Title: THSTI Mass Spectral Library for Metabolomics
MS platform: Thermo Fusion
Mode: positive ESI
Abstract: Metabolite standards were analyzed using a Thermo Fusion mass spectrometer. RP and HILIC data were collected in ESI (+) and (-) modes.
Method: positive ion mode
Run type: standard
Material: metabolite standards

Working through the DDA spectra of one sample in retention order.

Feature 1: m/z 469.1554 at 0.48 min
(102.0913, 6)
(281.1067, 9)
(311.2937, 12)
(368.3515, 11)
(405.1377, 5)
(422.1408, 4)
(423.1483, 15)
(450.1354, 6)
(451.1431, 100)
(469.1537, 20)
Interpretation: The ion is best explained as C21H19F2N8O3+.
Peaks:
  102.0913 C5H12NO+
  405.1377 C20H15F2N8+
  423.1483 C20H17F2N8O+
  451.1431 C21H17F2N8O2+
  469.1537 C21H19F2N8O3+ precursor

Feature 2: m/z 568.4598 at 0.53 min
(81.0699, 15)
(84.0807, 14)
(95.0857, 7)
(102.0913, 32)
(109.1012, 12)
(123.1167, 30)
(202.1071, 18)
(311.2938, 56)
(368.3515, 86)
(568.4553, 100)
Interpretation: C33H62NO6+; most likely C33H61NO6 as [M+H]+. No structure assigned. Likely class: Fatty Acyls. Confidence 0.93.
Candidates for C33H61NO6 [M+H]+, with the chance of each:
  CCCCCCCCCCCCCCCCCC(=O)OCCN1C(C)(C)CC(OC(=O)CCC(=O)O)CC1(C)C (in silico), p=0.22
  something else, p=0.78
Peaks:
  81.0699 C6H9+
  84.0807 C5H10N+
  95.0857 C7H11+
  102.0913 C5H12NO+
  109.1012 C8H13+
  123.1167 C9H15+
  202.1071 C9H16NO4+
  311.2938 C20H39O2+
  368.3515 C23H46NO2+
  568.4553 C33H62NO6+ precursor

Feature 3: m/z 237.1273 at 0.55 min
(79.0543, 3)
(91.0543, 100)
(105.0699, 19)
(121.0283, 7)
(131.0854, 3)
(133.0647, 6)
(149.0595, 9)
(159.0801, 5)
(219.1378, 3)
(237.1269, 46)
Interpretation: Ion formula C17H17O+; adduct and structure open. Confidence 1.00.
Peaks:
  91.0543 C7H7+
  105.0699 C8H9+
  133.0647 C9H9O+
  159.0801 C11H11O+
  237.1269 C17H17O+ precursor
